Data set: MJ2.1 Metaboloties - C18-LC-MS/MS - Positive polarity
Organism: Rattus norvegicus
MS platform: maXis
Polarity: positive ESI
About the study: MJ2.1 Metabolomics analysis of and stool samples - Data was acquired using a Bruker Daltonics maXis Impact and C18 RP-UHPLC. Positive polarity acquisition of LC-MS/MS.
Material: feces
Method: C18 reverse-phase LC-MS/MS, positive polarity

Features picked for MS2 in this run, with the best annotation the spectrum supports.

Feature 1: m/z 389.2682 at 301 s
389.269 100 precursor
193.122 65 C12H17O2+
147.117 32 C11H15+
353.247 32 C24H33O2+
371.258 25 C24H35O3+
165.127 17 C11H17O+
335.236 17 C24H31O+
105.070 9 C8H9+
81.070 9 C6H9+
121.101 9 C9H13+
119.085 9 C9H11+
181.122 8 C11H17O2+
133.101 8 C10H13+
175.111 8 C12H15O+
95.086 8 C7H11+
135.117 7 C10H15+
107.085 7 C8H11+
159.117 7 C12H15+
157.101 6 C12H13+
145.101 6 C11H13+
163.112 5 C11H15O+
177.127 5 C12H17O+
109.101 5 C8H13+
173.132 5 C13H17+
93.070 5 C7H9+
131.085 4 C10H11+
195.138 4 C12H19O2+
277.179 4 C17H25O3+
99.044 4 C5H7O2+
91.054 4 C7H7+
185.133 4 C14H17+
233.154 4 C15H21O2+
354.251 4
149.133 4 C11H17+
197.132 3 C15H17+
101.060 3 C5H9O2+
Annotation: Ion C24H37O4+, likely [M+H]+ of C24H36O4; structure open. Likely class: Steroids and steroid derivatives.
Chance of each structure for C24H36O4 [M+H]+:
18% 3beta-Hydroxy-11-oxo-5beta-chol-8-en-24-oic Acid, CC(CCC(=O)O)C1CCC2C3=C(C(=O)CC21C)C1(C)CCC(O)CC1CC3
9% 3beta-Hydroxy-7-oxochol-5-en-24-oic Acid, CC(CCC(=O)O)C1CCC2C3C(=O)C=C4CC(O)CCC4(C)C3CCC12C
4% 3,6-Diketocholanic acid, CC(CCC(=O)O)C1CCC2C3CC(=O)C4CC(=O)CCC4(C)C3CCC12C
69% other

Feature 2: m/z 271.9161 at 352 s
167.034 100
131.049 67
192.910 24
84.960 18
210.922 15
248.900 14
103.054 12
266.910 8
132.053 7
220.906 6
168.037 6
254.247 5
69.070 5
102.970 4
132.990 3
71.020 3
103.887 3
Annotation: Unknown.

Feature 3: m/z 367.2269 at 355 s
173.096 100 C12H13O+
367.226 56 precursor
225.127 24 C16H17O+
171.080 19 C12H11O+
331.207 13 C24H27O+
121.101 12 C9H13+
211.112 12 C15H15O+
199.111 11 C14H15O+
85.065 9 C5H9O+
90.977 8
81.070 8 C6H9+
174.100 5
95.086 5 C7H11+
349.218 5
181.122 5 C11H17O2+
213.128 4 C15H17O+
239.143 4 C17H19O+
251.143 4 C18H19O+
181.102 4 C14H13+
227.144 4
237.127 4 C17H17O+
93.070 4
147.117 4
253.158 4
163.112 4
267.173 3
119.086 3
145.101 3
125.096 3
130.836 3
137.096 3
151.113 3
217.821 3
79.054 3
187.112 2
273.716 2
Annotation: Composition C24H31O3+; not identified further.

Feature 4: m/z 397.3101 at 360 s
135.080 100 C9H11O+
175.112 95 C12H15O+
397.308 83 precursor
189.127 58 C13H17O+
159.118 48
95.086 45 C7H11+
81.070 43 C6H9+
161.096 30 C11H13O+
145.101 17 C11H13+
109.101 17 C8H13+
147.117 16 C11H15+
69.070 14 C5H9+
107.085 12 C8H11+
379.302 12
133.102 12 C10H13+
173.133 11 C13H17+
215.143 11 C15H19O+
121.101 11 C9H13+
119.086 10 C9H11+
97.101 10 C7H13+
161.133 10 C12H17+
93.070 10 C7H9+
67.055 10 C5H7+
227.179 10 C17H23+
185.133 9 C14H17+
187.112 8 C13H15O+
203.143 8 C14H19O+
375.693 8
144.915 8
213.164 8 C16H21+
173.096 8 C12H13O+
83.086 7 C6H11+
99.051 7
174.979 7
55.055 6 C4H7+
105.070 6 C8H9+
Annotation: Composition C27H41O2+; not identified further.

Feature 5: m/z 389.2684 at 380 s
165.091 100 C10H13O2+
371.258 15 C24H35O3+
205.122 14 C13H17O2+
203.106 13 C13H15O2+
343.263 11 C23H35O2+
191.106 11 C12H15O2+
389.270 10 precursor
149.096 10 C10H13O+
69.070 9 C5H9+
231.137 8 C15H19O2+
81.070 8 C6H9+
177.091 7 C11H13O2+
97.101 6 C7H13+
95.086 6 C7H11+
199.112 6 C14H15O+
109.101 5 C8H13+
83.086 5 C6H11+
217.122 5 C14H17O2+
163.112 5 C11H15O+
189.127 5 C13H17O+
121.101 5 C9H13+
189.091 3
175.112 3
107.085 3
166.094 3
245.153 3
219.138 3
372.262 2
149.133 2
55.055 2
Annotation: Composition C24H37O4+; not identified further.

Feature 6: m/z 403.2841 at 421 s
151.075 100 C9H11O2+
191.106 45 C12H15O2+
205.122 24 C13H17O2+
385.274 7 C25H37O3+
129.018 6 C5H5O4+
343.220 5
226.264 5
334.818 5
161.873 4
Annotation: Composition C25H39O4+; not identified further.

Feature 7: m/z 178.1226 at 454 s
178.122 100 precursor
119.049 60 C8H7O+
155.975 39
88.022 20
91.054 16 C7H7+
155.933 14
58.066 9 C3H8N+
128.951 6
132.958 5
Annotation: Composition C11H16NO+; not identified further.
Chance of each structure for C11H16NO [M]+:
23% trimethyl(phenacyl)azanium, C[N+](C)(C)CC(=O)c1ccccc1
18% (3-formylphenyl)methyl-trimethylazanium, C[N+](C)(C)Cc1cccc(C=O)c1
17% (2-formylphenyl)methyl-trimethylazanium, C[N+](C)(C)Cc1ccccc1C=O
4% (4-formylphenyl)methyl-trimethylazanium, C[N+](C)(C)Cc1ccc(C=O)cc1
38% other

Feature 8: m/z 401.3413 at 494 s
383.331 100 C27H43O+
365.321 23 C27H41+
95.086 21 C7H11+
401.342 20 precursor
133.101 19 C10H13+
157.101 18 C12H13+
384.335 17
109.101 16 C8H13+
81.070 10 C6H9+
121.101 9 C9H13+
163.112 9 C11H15O+
83.086 9 C6H11+
135.117 8 C10H15+
159.117 8 C12H15+
105.070 8 C8H9+
149.096 7 C10H13O+
211.148 6 C16H19+
97.101 6 C7H13+
107.085 6 C8H11+
97.065 6 C6H9O+
69.070 6 C5H9+
57.070 6 C4H9+
197.132 6 C15H17+
71.086 6 C5H11+
131.086 6 C10H11+
275.237 5 C19H31O+
253.195 3
145.101 3
147.117 3
289.253 3
199.148 3
91.054 3
173.133 3
247.243 3
119.085 3
225.164 3
Annotation: Composition C27H45O2+; not identified further.

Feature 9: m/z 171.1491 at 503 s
171.149 100 precursor
89.071 89 C3H9N2O+
72.045 55 C3H6NO+
83.086 13 C6H11+
88.953 5
148.944 4
111.092 4 C6H11N2+
55.055 3
106.963 3
59.061 3
57.038 2
77.988 2
Annotation: Ion C9H19N2O+, likely [M+H]+ of C9H18N2O; structure open.
Chance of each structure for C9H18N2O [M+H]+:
28% 3-Cyclohexyl-1,1-dimethylurea, CN(C)C(=O)NC1CCCCC1
72% other

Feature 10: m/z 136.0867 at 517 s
136.087 100 precursor
109.076 47 C6H9N2+
91.054 12
95.060 11 C5H7N2+
119.060 9 C7H7N2+
96.068 8
100.006 5
96.055 2 C4H6N3+
94.065 2 C6H8N+
69.045 2 C3H5N2+
66.051 2
Annotation: Composition C7H10N3+; not identified further.

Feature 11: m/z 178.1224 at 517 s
178.122 100 precursor
119.049 37 C8H7O+
155.975 20
155.933 16
88.022 15
58.066 12 C3H8N+
91.054 12 C7H7+
136.087 6
126.972 4
137.107 4
161.072 3
160.087 3
71.969 3
52.970 2
Annotation: Composition C11H16NO+; not identified further.
Chance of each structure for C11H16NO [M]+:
40% trimethyl(phenacyl)azanium, C[N+](C)(C)CC(=O)c1ccccc1
14% (2-formylphenyl)methyl-trimethylazanium, C[N+](C)(C)Cc1ccccc1C=O
10% (3-formylphenyl)methyl-trimethylazanium, C[N+](C)(C)Cc1cccc(C=O)c1
3% (4-formylphenyl)methyl-trimethylazanium, C[N+](C)(C)Cc1ccc(C=O)cc1
33% other

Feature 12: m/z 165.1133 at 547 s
124.087 100 C6H10N3+
165.114 48 precursor
83.061 45 C4H7N2+
148.087 39 C8H10N3+
125.082 25 C5H9N4+
107.060 21 C6H7N2+
59.061 17 C2H7N2+
123.091 9 C7H11N2+
125.071 8
149.082 5 C7H9N4+
147.091 4
142.967 4
149.071 4
84.044 3
115.964 2
Annotation: Composition C8H13N4+; not identified further.

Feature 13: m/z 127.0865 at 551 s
127.087 100 precursor
85.076 81 C4H9N2+
59.061 67 C2H7N2+
85.040 21 C3H5N2O+
69.034 21 C4H5O+
58.066 18 C3H8N+
68.050 13 C4H6N+
86.060 12 C4H8NO+
99.092 12 C5H11N2+
109.076 11 C6H9N2+
110.060 8 C6H8NO+
82.065 8 C5H8N+
84.044 6 C4H6NO+
60.045 3 C2H6NO+
86.035 3
84.081 3
86.079 2
83.085 2
84.056 2
Annotation: Composition C6H11N2O+; not identified further.

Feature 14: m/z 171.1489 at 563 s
171.149 100 precursor
89.071 84 C3H9N2O+
72.045 49 C3H6NO+
83.086 16 C6H11+
130.061 7
59.061 5 C2H7N2+
111.092 5 C6H11N2+
147.945 4
55.055 4 C4H7+
153.102 4
112.087 3
101.071 3
70.066 3
Annotation: Ion C9H19N2O+, likely [M+H]+ of C9H18N2O; structure open.
Chance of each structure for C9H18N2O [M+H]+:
28% 3-Cyclohexyl-1,1-dimethylurea, CN(C)C(=O)NC1CCCCC1
72% other
